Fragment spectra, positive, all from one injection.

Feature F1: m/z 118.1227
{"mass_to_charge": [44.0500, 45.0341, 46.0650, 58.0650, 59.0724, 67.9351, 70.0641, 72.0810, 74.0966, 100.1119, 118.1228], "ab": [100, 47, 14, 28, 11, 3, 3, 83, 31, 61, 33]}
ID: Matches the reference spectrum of N,N-Diethylethanolamine. Formula C6H15NO, ion [M+H]+, structure CCN(CC)CCO.
Fragment ions: 118.1228 precursor; 100.1119 C6H14N+ loss of H2O; 74.0966 C4H12N+ loss of C2H4O; 72.0810 C4H10N+ loss of C2H6O; 70.0641 C4H8N+ loss of C2H8O; 58.0650 C3H8N+ loss of C3H8O; 46.0650 C2H8N+ loss of C4H8O; 45.0341 C2H5O+ loss of C4H11N; 44.0500 C2H6N+ loss of C4H10O

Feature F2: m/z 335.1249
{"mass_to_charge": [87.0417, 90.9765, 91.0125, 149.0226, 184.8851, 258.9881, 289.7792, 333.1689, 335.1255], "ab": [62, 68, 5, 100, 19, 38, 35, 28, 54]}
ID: No annotation.

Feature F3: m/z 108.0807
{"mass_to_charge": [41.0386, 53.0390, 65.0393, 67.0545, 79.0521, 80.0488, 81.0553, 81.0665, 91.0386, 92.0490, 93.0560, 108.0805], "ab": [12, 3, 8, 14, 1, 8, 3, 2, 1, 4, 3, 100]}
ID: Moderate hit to 2,6-Dimethylpyridine, Cc1cccc(C)n1; C7H9N as [M+H]+. The formula is firmer than the structure.
Fragment ions: 108.0805 precursor; 93.0560 C6H7N+•; 92.0490 C6H6N+ loss of CH4; 80.0488 C5H6N+ loss of C2H4; 67.0545 C5H7+ loss of C2H3N; 65.0393 C5H5+ loss of C2H5N; 41.0386 C3H5+ loss of C4H5N

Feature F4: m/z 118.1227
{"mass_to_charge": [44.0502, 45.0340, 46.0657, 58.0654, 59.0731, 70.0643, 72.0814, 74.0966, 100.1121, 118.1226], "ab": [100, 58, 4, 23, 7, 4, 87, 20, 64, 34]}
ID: N,N-Diethylethanolamine, C6H15NO, [M+H]+, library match (level 2). SMILES CCN(CC)CCO Regioisomers cannot be ruled out by MS2.
Fragment ions: 118.1226 precursor; 100.1121 C6H14N+ loss of H2O; 74.0966 C4H12N+ loss of C2H4O; 72.0814 C4H10N+ loss of C2H6O; 70.0643 C4H8N+ loss of C2H8O; 58.0654 C3H8N+ loss of C3H8O; 46.0657 C2H8N+ loss of C4H8O; 45.0340 C2H5O+ loss of C4H11N; 44.0502 C2H6N+ loss of C4H10O

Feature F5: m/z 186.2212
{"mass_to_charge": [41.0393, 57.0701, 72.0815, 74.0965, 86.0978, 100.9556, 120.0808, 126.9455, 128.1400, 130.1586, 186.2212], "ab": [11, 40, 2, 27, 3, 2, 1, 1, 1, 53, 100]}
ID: Composition C12H28N+; not identified further.
Fragment ions: 186.2212 precursor; 130.1586 C8H20N+ loss of C4H8; 74.0965 C4H12N+ loss of C8H16; 57.0701 C4H9+ loss of C8H19N; 41.0393 C3H5+ loss of C9H23N

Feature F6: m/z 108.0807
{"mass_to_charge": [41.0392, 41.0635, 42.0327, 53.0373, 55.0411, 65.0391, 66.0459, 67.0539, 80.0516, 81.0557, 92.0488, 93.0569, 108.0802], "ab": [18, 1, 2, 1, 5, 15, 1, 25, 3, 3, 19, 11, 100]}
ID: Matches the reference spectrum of 2,6-Dimethylpyridine. Formula C7H9N, ion [M+H]+, structure Cc1cccc(C)n1. Regioisomers cannot be ruled out by MS2.
Fragment ions: 108.0802 precursor; 93.0569 C6H7N+•; 92.0488 C6H6N+ loss of CH4; 67.0539 C5H7+ loss of C2H3N; 65.0391 C5H5+ loss of C2H5N; 42.0327 C2H4N+ loss of C5H6; 41.0392 C3H5+ loss of C4H5N

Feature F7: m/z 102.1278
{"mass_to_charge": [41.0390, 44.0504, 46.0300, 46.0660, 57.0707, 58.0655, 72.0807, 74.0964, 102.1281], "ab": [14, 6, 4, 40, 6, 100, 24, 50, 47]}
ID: Composition C6H16N+; not identified further.
Fragment ions: 102.1281 precursor; 74.0964 C4H12N+ loss of C2H4; 72.0807 C4H10N+ loss of C2H6; 58.0655 C3H8N+ loss of C3H8; 57.0707 C4H9+ loss of C2H7N; 46.0660 C2H8N+ loss of C4H8; 41.0390 C3H5+ loss of C3H11N

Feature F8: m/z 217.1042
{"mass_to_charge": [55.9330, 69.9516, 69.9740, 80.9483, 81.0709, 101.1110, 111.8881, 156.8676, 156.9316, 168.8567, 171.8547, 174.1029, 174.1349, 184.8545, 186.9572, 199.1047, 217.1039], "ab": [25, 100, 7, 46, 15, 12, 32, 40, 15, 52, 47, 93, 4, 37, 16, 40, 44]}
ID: Unassigned.

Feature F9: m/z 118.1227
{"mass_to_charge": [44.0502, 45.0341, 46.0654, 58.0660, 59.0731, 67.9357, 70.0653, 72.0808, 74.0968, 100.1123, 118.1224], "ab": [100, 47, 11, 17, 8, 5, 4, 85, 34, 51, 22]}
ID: Putatively N,N-Diethylethanolamine (C6H15NO, [M+H]+): OCCN(CC)CC Isomers are not excluded.
Fragment ions: 118.1224 precursor; 100.1123 C6H14N+ loss of H2O; 74.0968 C4H12N+ loss of C2H4O; 72.0808 C4H10N+ loss of C2H6O; 70.0653 C4H8N+ loss of C2H8O; 46.0654 C2H8N+ loss of C4H8O; 45.0341 C2H5O+ loss of C4H11N; 44.0502 C2H6N+ loss of C4H10O

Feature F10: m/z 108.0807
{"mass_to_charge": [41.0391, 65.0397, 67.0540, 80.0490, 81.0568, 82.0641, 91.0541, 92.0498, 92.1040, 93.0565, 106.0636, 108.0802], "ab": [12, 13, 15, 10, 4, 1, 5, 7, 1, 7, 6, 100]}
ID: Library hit: 2,6-Dimethylpyridine; C7H9N; [M+H]+; Cc1cccc(C)n1.
Fragment ions: 108.0802 precursor; 93.0565 C6H7N+•; 92.0498 C6H6N+ loss of CH4; 80.0490 C5H6N+ loss of C2H4; 67.0540 C5H7+ loss of C2H3N; 41.0391 C3H5+ loss of C4H5N

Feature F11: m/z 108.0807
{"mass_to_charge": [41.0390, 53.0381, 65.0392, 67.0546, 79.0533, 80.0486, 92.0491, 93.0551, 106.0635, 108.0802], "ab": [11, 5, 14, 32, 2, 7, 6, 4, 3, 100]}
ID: Level 2: 2,6-Dimethylpyridine | C7H9N | [M+H]+ | Cc1cccc(C)n1.
Fragment ions: 108.0802 precursor; 92.0491 C6H6N+ loss of CH4; 80.0486 C5H6N+ loss of C2H4; 79.0533 C6H7+ loss of CH3N; 67.0546 C5H7+ loss of C2H3N; 65.0392 C5H5+ loss of C2H5N; 41.0390 C3H5+ loss of C4H5N

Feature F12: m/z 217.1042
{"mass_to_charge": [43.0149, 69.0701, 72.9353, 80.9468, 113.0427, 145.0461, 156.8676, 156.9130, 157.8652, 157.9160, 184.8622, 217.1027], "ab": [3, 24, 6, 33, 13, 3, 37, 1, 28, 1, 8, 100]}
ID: No annotation.

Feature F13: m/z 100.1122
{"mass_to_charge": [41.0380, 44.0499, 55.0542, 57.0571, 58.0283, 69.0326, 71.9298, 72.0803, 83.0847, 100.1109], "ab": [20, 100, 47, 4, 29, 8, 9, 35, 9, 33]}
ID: Ion C6H14N+, likely [M+H]+ of C6H13N; structure open.
Chance of each structure for C6H13N [M+H]+: CC1CCCCN1: 13%; Cyclohexylamine, NC1CCCCC1: 6%; 2,5-dimethylpyrrolidine, CC1CCC(C)N1: 3%; not listed: 78%
Fragment ions: 100.1109 precursor; 83.0847 C6H11+ loss of NH3; 72.0803 C4H10N+ loss of C2H4; 55.0542 C4H7+ loss of C2H7N; 44.0499 C2H6N+ loss of C4H8; 41.0380 C3H5+ loss of C3H9N

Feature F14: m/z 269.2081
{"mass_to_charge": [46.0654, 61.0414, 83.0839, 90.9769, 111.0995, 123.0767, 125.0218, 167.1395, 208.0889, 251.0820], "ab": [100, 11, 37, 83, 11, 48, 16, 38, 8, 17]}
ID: No confident match or formula.

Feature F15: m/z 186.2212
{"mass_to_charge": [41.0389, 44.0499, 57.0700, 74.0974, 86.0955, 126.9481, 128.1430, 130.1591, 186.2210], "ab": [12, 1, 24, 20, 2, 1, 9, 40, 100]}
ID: Composition C12H28N+; not identified further.
Fragment ions: 186.2210 precursor; 130.1591 C8H20N+ loss of C4H8; 128.1430 C8H18N+ loss of C4H10; 86.0955 C5H12N+ loss of C7H16; 57.0700 C4H9+ loss of C8H19N; 41.0389 C3H5+ loss of C9H23N

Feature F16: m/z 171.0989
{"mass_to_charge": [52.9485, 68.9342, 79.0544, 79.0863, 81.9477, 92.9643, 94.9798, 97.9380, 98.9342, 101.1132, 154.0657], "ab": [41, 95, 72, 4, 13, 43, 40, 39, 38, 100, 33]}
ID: Unknown.

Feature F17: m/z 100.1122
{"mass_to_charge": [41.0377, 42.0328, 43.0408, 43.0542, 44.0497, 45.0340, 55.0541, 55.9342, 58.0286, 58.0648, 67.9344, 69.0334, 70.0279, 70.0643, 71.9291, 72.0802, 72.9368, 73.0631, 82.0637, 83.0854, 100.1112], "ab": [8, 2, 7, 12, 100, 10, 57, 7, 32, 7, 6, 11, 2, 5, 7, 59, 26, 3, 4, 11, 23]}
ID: Ion C6H14N+, likely [M+H]+ of C6H13N; structure open.
Chance of each structure for C6H13N [M+H]+: CC1CCCCN1: 13%; Cyclohexylamine, NC1CCCCC1: 6%; 2,5-dimethylpyrrolidine, CC1CCC(C)N1: 3%; not listed: 78%
Fragment ions: 100.1112 precursor; 83.0854 C6H11+ loss of NH3; 72.0802 C4H10N+ loss of C2H4; 70.0643 C4H8N+ loss of C2H6; 58.0648 C3H8N+ loss of C3H6; 55.0541 C4H7+ loss of C2H7N; 44.0497 C2H6N+ loss of C4H8; 43.0542 C3H7+ loss of C3H7N; 41.0377 C3H5+ loss of C3H9N

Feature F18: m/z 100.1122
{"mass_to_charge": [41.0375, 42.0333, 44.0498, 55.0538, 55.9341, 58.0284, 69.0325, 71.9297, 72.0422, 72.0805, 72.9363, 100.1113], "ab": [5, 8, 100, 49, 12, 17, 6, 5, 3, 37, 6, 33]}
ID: Ion C6H14N+, likely [M+H]+ of C6H13N; structure open.
Chance of each structure for C6H13N [M+H]+: CC1CCCCN1: 13%; Cyclohexylamine, NC1CCCCC1: 6%; 2,5-dimethylpyrrolidine, CC1CCC(C)N1: 3%; not listed: 78%
Fragment ions: 100.1113 precursor; 72.0805 C4H10N+ loss of C2H4; 55.0538 C4H7+ loss of C2H7N; 44.0498 C2H6N+ loss of C4H8; 42.0333 C2H4N+ loss of C4H10; 41.0375 C3H5+ loss of C3H9N

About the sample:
Organism: Homo sapiens
Instrument: 6545 Q-TOF LC/MS
Data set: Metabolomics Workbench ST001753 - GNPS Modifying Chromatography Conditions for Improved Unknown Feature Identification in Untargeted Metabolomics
Keywords: GNPS
Accession: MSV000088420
